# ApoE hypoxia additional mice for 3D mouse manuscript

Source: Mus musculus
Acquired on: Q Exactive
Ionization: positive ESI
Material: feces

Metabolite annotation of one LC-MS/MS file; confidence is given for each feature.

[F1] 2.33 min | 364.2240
strong (>30%): 72.081 [C4H10N+] 86.097 [C5H12N+] 120.081 [C8H10N+] 171.150 [C9H19N2O+] 253.153 265.159 [C17H19N3+•]
medium (5-30%): 70.066 [C4H8N+] 107.086 [C8H11+] 110.072 [C5H8N3+] 124.076 [C7H10NO+] 126.022 136.076 [C8H10NO+] 154.084 166.087 [C9H12NO2+] 172.152 173.129 [C8H17N2O2+] 199.145 [C10H19N2O2+] 201.124 [C9H17N2O3+] 207.113 [C11H15N2O2+] 219.150 [C13H19N2O+] 247.148 251.136 253.119 [C12H17N2O4+] 266.163 283.170 301.180 311.165 329.175 347.186 364.220 [precursor]
weak (<5%): 69.070 [C5H9+] 119.086 [C9H11+] 129.103 [C6H13N2O+] 182.082 [C9H12NO3+] 223.170 [C14H23O2+] 241.159 [C17H21O+]
Annotation?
Likely formula C19H29N3O4 ([M+H]+, ion C19H30N3O4+).
Possible structures for C19H29N3O4 [M+H]+ (probability): Val-Val-Phe, CC(C)C(N)C(=O)NC(C(=O)NC(Cc1ccccc1)C(=O)O)C(C)C (9%) | Val-Phe-Val, CC(C)C(N)C(=O)NC(Cc1ccccc1)C(=O)NC(C(=O)O)C(C)C (4%) | not listed (87%)

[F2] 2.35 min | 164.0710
strong (>30%): 120.081 [C8H10N+] 136.076 [C8H10NO+] 164.071 [precursor]
medium (5-30%): 93.070 [C7H9+] 100.025 118.035 123.045 [C7H7O2+] 124.040 [C6H6NO2+] 137.080 142.968
weak (<5%): 121.065 [C8H9O+] 131.050
Which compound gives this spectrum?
Composition C9H10NO2+; not identified further.

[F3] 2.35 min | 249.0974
strong (>30%): 157.050 [C7H9O4+]
medium (5-30%): 84.960 86.097 105.019 [C3H5O4+] 129.019 [C5H5O4+] 133.050 [C5H9O4+] 139.003 149.097 157.014 158.053 161.133 175.149 185.045 [C8H9O5+] 187.149 203.144
weak (<5%): 81.070 [C6H9+] 105.070 [C8H9+] 107.086 [C8H11+] 124.076 143.997 205.159 210.113
Identity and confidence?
Likely formula C10H16O7 ([M+H]+, ion C10H17O7+).
Possible structures for C10H16O7 [M+H]+ (probability): 5-ethoxy-3-ethoxycarbonyl-3-hydroxy-5-oxopentanoic acid, CCOC(=O)CC(O)(CC(=O)O)C(=O)OCC (26%) | CCOC(=O)CC(O)(CC(=O)OCC)C(=O)O (16%) | not listed (58%)

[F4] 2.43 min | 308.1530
strong (>30%): 126.022 [C2H8NO3S+] 138.092 [C8H12NO+] 164.071 [C9H10NO2+]
medium (5-30%): 69.070 [C5H9+] 81.070 [C6H9+] 85.065 [C5H9O+] 86.097 [C5H12N+] 95.086 [C7H11+] 105.070 [C8H9+] 107.086 [C8H11+] 109.065 [C7H9O+] 121.102 [C9H13+] 123.117 [C9H15+] 136.076 [C8H10NO+] 139.095 147.117 [C11H15+] 152.071 [C8H10NO2+] 165.074 165.128 [C11H17O+] 182.082 183.139 [C11H19O2+] 290.142 [C13H24NO4S+] 308.153 [precursor]
weak (<5%): 123.081 [C8H11O+] 124.076 [C7H10NO+] 126.092 [C7H12NO+] 127.076 [C7H11O2+] 170.082 [C8H12NO3+] 183.085
Annotation?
Likely formula C13H25NO5S ([M+H]+, ion C13H26NO5S+).

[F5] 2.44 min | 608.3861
strong (>30%): 89.060 [C4H9O2+ (*CCOCCO)] 133.086 [C6H13O3+ (*CCOCCOCCO)]
medium (5-30%): 70.065 72.081 86.097 87.044 [C4H7O2+] 90.063 110.072 120.081 177.113 [C8H17O4+ (*CCOCCOCCOCCO)]
weak (<5%): 75.056 131.071 [C6H11O3+] 134.090 136.076
Annotation?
C26H54O14, seen as [M+NH4]+; assigned to HO-PEG13-OH, OCCOCCOCCOCCOCCOCCOCCOCCOCCOCCOCCOCCOCCO.
Possible structures for C26H54O14 [M+NH4]+ (probability): HO-PEG13-OH, OCCOCCOCCOCCOCCOCCOCCOCCOCCOCCOCCOCCOCCO (94%) | not listed (6%)

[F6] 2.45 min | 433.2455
strong (>30%): 70.065 [C4H8N+] 72.081 [C4H10N+] 86.097 [C5H12N+] 120.081 [C8H10N+]
medium (5-30%): 71.069 74.060 [C3H8NO+] 84.081 [C5H10N+] 88.039 [C3H6NO2+] 110.072 [C5H8N3+] 129.103 [C6H13N2O+] 157.097 [C7H13N2O2+] 183.150 [C10H19N2O+] 188.072 [C11H10NO2+] 211.145 [C11H19N2O2+] 217.134 [C13H17N2O+] 223.108 [C11H15N2O3+] 245.129 [C14H17N2O2+] 320.161 [C16H22N3O4+] 322.174 433.245 [precursor]
weak (<5%): 60.045 [C2H6NO+] 87.100 104.053 137.060 [C8H9O2+] 143.118 [C7H15N2O+] 159.092 [C10H11N2+] 185.093 [C8H13N2O3+] 205.098 [C11H13N2O2+] 321.165
Annotation?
Likely formula C22H32N4O5 ([M+H]+, ion C22H33N4O5+).
Possible structures for C22H32N4O5 [M+H]+ (probability): CCC(C)C(N)C(=O)N1CCCC1C(=O)NC(Cc1ccccc1)C(=O)NCC(=O)O (in silico) (13%) | CC(C)CC(N)C(=O)N1CCCC1C(=O)NC(Cc1ccccc1)C(=O)NCC(=O)O (in silico) (7%) | not listed (80%)

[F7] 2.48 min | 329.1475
strong (>30%): 329.148 [precursor]
medium (5-30%): 72.081 [C4H10N+] 86.097 [C5H12N+] 191.056 [C8H10NNaO3+•] 267.175
weak (<5%): 70.066 [C4H8N+] 81.070 [C6H9+] 95.086 [C7H11+] 107.086 [C8H11+] 109.102 [C8H13+] 110.072 119.086 [C9H11+] 120.081 [C8H10N+] 121.102 [C9H13+] 122.072 131.086 [C10H11+] 132.042 [C6H7NNaO+] 133.102 [C10H13+] 135.117 [C10H15+] 143.086 [C11H11+] 147.081 [C10H11O+] 148.004 163.061 183.117 [C14H15+] 187.112 [C13H15O+] 195.118 [C15H15+] 204.064 [C9H11NNaO3+] 205.071 [C9H12NNaO3+•] 209.133 211.149 234.149 [C14H20NO2+] 239.180 248.165 [C15H22NO2+] 249.164 285.185 313.180
Identity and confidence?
Composition C16H22N2NaO4+; not identified further. Another ion of the same compound would help confirm this.

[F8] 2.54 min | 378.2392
strong (>30%): 72.081 [C4H10N+] 86.097 [C5H12N+] 120.081 [C8H10N+] 185.165 [C10H21N2O+] 233.165 [C14H21N2O+]
medium (5-30%): 70.065 [C4H8N+] 87.100 121.085 176.107 [C11H14NO+] 186.169 213.160 [C11H21N2O2+] 219.149 [C13H19N2O+] 234.169 261.160 [C15H21N2O2+]
weak (<5%): 110.072 [C5H8N3+] 221.129 [C12H17N2O2+]
Which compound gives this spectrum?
Likely formula C20H31N3O4 ([M+H]+, ion C20H32N3O4+).
Possible structures for C20H31N3O4 [M+H]+ (probability): Ile-Phe-Val, CCC(C)C(N)C(=O)NC(Cc1ccccc1)C(=O)NC(C(=O)O)C(C)C (23%) | Leu-Phe-Val, CC(C)CC(N)C(=O)NC(Cc1ccccc1)C(=O)NC(C(=O)O)C(C)C (5%) | Leu-Val-Phe, CC(C)CC(N)C(=O)NC(C(=O)NC(Cc1ccccc1)C(=O)O)C(C)C (4%) | not listed (68%)

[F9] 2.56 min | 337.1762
strong (>30%): 164.071 [C9H10NO2+] 182.082 [C9H12NO3+]
medium (5-30%): 124.076 [C7H10NO+] 136.076 [C8H10NO+] 165.074 183.085
What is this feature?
Composition C17H25N2O5+; not identified further. Another ion of the same compound would help confirm this.

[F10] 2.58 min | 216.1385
strong (>30%): 201.116 [C13H15NO+•] 216.139 [precursor]
medium (5-30%): 188.108 [C12H14NO+] 202.119
weak (<5%): 72.081 [C4H10N+] 173.084
What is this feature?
Likely formula C14H17NO ([M+H]+, ion C14H18NO+).
Possible structures for C14H17NO [M+H]+ (probability): 6-methoxy-4a-methyl-1,2,3,4-tetrahydrocarbazole, COc1ccc2c(c1)C1(C)CCCCC1=N2 (6%) | 7-methoxy-9-methyl-1,2,3,4-tetrahydrocarbazole, COc1ccc2c3c(n(C)c2c1)CCCC3 (5%) | 8-methoxy-5-methyl-2,3,4,9-tetrahydro-1H-carbazole, COc1ccc(C)c2c3c([nH]c12)CCCC3 (5%) | COc1cc2c3c(c1)c(C)c(C)n3CCC2 (4%) | 8-methoxy-9-methyl-1,2,3,4-tetrahydrocarbazole, COc1cccc2c3c(n(C)c12)CCCC3 (4%) | not listed (76%)

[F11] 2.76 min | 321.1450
strong (>30%): 257.129 [C15H17N2O2+] 258.113 [C15H16NO3+] 303.134 [C16H19N2O4+] 304.119 [C16H18NO5+]
medium (5-30%): 81.070 [C6H9+] 86.097 [C5H12N+] 95.086 [C7H11+] 107.086 [C8H11+] 108.081 [C7H10N+] 109.102 [C8H13+] 119.086 [C9H11+] 121.102 [C9H13+] 124.076 [C7H10NO+] 126.022 135.117 [C10H15+] 136.076 [C8H10NO+] 138.092 [C8H12NO+] 164.070 [C9H10NO2+] 168.102 [C9H14NO2+] 180.102 [C10H14NO2+] 196.098 [C10H14NO3+] 229.134 [C14H17N2O+] 230.118 [C14H16NO2+] 243.114 [C14H15N2O2+] 258.132 259.116 259.145 [C15H19N2O2+] 285.124 [C16H17N2O3+] 286.108 [C16H16NO4+] 304.158 305.122
weak (<5%): 69.070 [C5H9+] 70.066 [C4H8N+] 83.086 [C6H11+] 93.070 [C7H9+] 182.082 [C9H12NO3+]
What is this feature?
Composition C16H21N2O5+; not identified further.

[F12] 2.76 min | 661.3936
strong (>30%): 70.065 [C4H8N+] 86.097 [C5H12N+] 120.081 [C8H10N+] 215.139 [C10H19N2O3+] 233.165 [C14H21N2O+] 261.160 [C15H21N2O2+]
medium (5-30%): 72.081 [C4H10N+] 157.097 [C7H13N2O2+] 185.093 [C8H13N2O3+] 187.108 [C8H15N2O3+] 216.143 234.169 302.171 [C13H24N3O5+] 360.229 [C20H30N3O3+] 447.261 [C23H35N4O5+]
weak (<5%): 121.085 359.159
Best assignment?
Likely formula C33H52N6O8 ([M+H]+, ion C33H53N6O8+). Class: Polypeptides.
Possible structures for C33H52N6O8 [M+H]+ (probability): CC(C)CC(NC(=O)C(N)Cc1ccccc1)C(=O)NC(C(=O)NC(CO)C(=O)N1CCCC1C(=O)NC(C(=O)O)C(C)C)C(C)C (in silico) (14%) | not listed (86%)

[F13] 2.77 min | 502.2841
strong (>30%): 126.022 [C2H8NO3S+]
medium (5-30%): 70.066 [C4H8N+] 72.081 [C4H10N+] 86.097 [C5H12N+] 95.086 [C7H11+] 109.101 [C8H13+] 121.102 [C9H13+] 133.102 [C10H13+] 145.102 [C11H13+] 147.118 [C11H15+] 159.117 [C12H15+] 161.133 [C12H17+] 185.133 [C14H17+] 199.149 [C15H19+] 281.227 295.242 [C22H31+] 299.238 [C21H31O+] 305.227 [C23H29+] 323.237 [C23H31O+] 324.241 341.248 [C23H33O2+] 448.252 [C25H38NO4S+] 466.263 [C25H40NO5S+] 467.266
weak (<5%): 93.070 [C7H9+] 107.086 [C8H11+] 119.086 [C9H11+] 120.081 [C8H10N+] 175.149 [C13H19+] 215.144 [C15H19O+] 263.180 [C20H23+] 279.211
Identity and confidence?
Likely formula C25H43NO7S ([M+H]+, ion C25H44NO7S+).
Possible structures for C25H43NO7S [M+H]+ (probability): CC(CC(=O)NCCS(=O)(=O)O)C1CCC2C3C(O)C(O)C4CC(O)CCC4(C)C3CCC12C (in silico) (13%) | CC(CC(=O)NCCS(=O)(=O)O)C1CCC2C3C(O)CC4CC(O)CCC4(C)C3CC(O)C12C (6%) | CC12CCC(O)CC1CC(O)C1C2CCC2(C)C(C(CO)CC(=O)NCCS(=O)(=O)O)CCC12 (in silico) (3%) | not listed (78%)

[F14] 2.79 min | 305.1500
strong (>30%): 180.102 [C10H14NO2+] 245.129 [C14H17N2O2+] 287.139 [C16H19N2O3+]
medium (5-30%): 95.086 [C7H11+] 124.076 [C7H10NO+] 136.076 [C8H10NO+] 138.092 [C8H12NO+] 164.071 [C9H10NO2+] 166.087 [C9H12NO2+] 181.106 200.108 [C13H14NO+] 219.138 [C14H19O2+] 242.118 [C15H16NO2+] 245.165 246.132 288.143 305.150 [precursor]
weak (<5%): 93.070 [C7H9+] 108.081 [C7H10N+] 120.081 [C8H10N+] 168.102 [C9H14NO2+] 259.145 [C15H19N2O2+] 265.144 [C15H21O4+]
What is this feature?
Likely formula C16H20N2O4 ([M+H]+, ion C16H21N2O4+).

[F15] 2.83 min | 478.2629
strong (>30%): 86.097 [C5H12N+] 126.022 [C2H8NO3S+] 353.248 [C24H33O2+] 478.263 [precursor]
medium (5-30%): 70.066 [C4H8N+] 72.081 [C4H10N+] 81.070 [C6H9+] 85.065 [C5H9O+] 95.086 [C7H11+] 105.070 [C8H9+] 107.086 [C8H11+] 109.102 [C8H13+] 119.086 [C9H11+] 120.081 [C8H10N+] 121.102 [C9H13+] 123.081 [C8H11O+] 133.102 [C10H13+] 145.102 [C11H13+] 147.117 [C11H15+] 149.096 [C10H13O+] 159.117 [C12H15+] 171.117 [C13H15+] 173.134 [C13H17+] 175.112 [C12H15O+] 185.133 [C14H17+] 201.164 [C15H21+] 208.064 [C7H14NO4S+] 211.149 [C16H19+] 225.164 [C17H21+] 229.159 [C16H21O+] 243.175 [C17H23O+] 335.237 [C24H31O+] 336.240 354.251 368.190 [C19H30NO4S+] 460.253 [C26H38NO4S+]
Which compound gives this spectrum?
Composition C26H40NO5S+; not identified further.

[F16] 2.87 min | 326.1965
strong (>30%): 76.040 [C2H6NO2+] 81.070 [C6H9+] 93.070 [C7H9+] 95.086 [C7H11+] 107.086 [C8H11+] 125.097 [C8H13O+] 135.081 [C9H11O+] 173.133 [C13H17+] 175.112 [C12H15O+] 187.149 [C14H19+] 191.144 [C13H19O+] 215.143 [C15H19O+] 233.154 [C15H21O2+] 262.180 [C16H24NO2+] 308.186 [C17H26NO4+]
medium (5-30%): 97.065 [C6H9O+] 105.070 [C8H9+] 109.101 [C8H13+] 119.086 [C9H11+] 121.102 [C9H13+] 123.044 [C7H7O2+] 123.081 [C8H11O+] 123.117 [C9H15+] 124.076 [C7H10NO+] 131.086 [C10H11+] 133.102 [C10H13+] 145.102 [C11H13+] 147.117 [C11H15+] 151.112 [C10H15O+] 159.117 [C12H15+] 197.133 [C15H17+] 203.107 205.159 [C14H21O+] 221.118 [C13H17O3+] 249.113 [C14H17O4+] 280.191 [C16H26NO3+]
Best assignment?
Composition C17H28NO5+; not identified further.

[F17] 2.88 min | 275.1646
strong (>30%): 107.049 [C7H7O+] 133.065 [C9H9O+] 147.081 [C10H11O+] 229.159 [C16H21O+] 275.164 [precursor]
medium (5-30%): 67.055 [C5H7+] 81.070 [C6H9+] 86.097 93.070 [C7H9+] 95.086 [C7H11+] 97.065 [C6H9O+] 107.086 [C8H11+] 109.065 [C7H9O+] 109.102 [C8H13+] 119.086 [C9H11+] 121.065 [C8H9O+] 121.102 [C9H13+] 123.081 [C8H11O+] 133.102 [C10H13+] 135.117 [C10H15+] 147.117 [C11H15+] 148.084 159.081 [C11H11O+] 159.117 [C12H15+] 161.096 [C11H13O+] 167.107 [C10H15O2+] 173.097 [C12H13O+] 211.149 [C16H19+] 213.164 [C16H21+] 216.138 230.162 231.139 [C15H19O2+] 231.175 [C16H23O+] 232.181 257.153 259.133 [C16H19O3+]
What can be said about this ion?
Composition C17H23O3+; not identified further.

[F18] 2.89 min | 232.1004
strong (>30%): 104.053 [C4H10NS+] 133.032 [C5H9O2S+] 138.092 [C8H12NO+] 144.085 [C7H14NS+] 190.090 [C8H16NO2S+] 232.101 [precursor]
medium (5-30%): 56.050 [C3H6N+] 61.011 [C2H5S+] 70.066 [C4H8N+] 81.070 [C6H9+] 86.097 [C5H12N+] 87.026 [C4H7S+] 96.081 [C6H10N+] 98.060 [C5H8NO+] 120.081 [C8H10N+] 134.036 139.095 142.087 [C7H12NO2+] 146.064 [C6H12NOS+] 158.081 [C7H12NO3+] 186.096 [C9H16NOS+] 188.108 192.103
weak (<5%): 72.081 [C4H10N+]
Annotation?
Ion formula probably C10H18NO3S+. Class: Carboxylic acids and derivatives.
Possible structures for C10H17NO3S [M+H]+ (probability): CSCCC(NC(C)=CC(C)=O)C(=O)O (in silico) (19%) | not listed (81%)
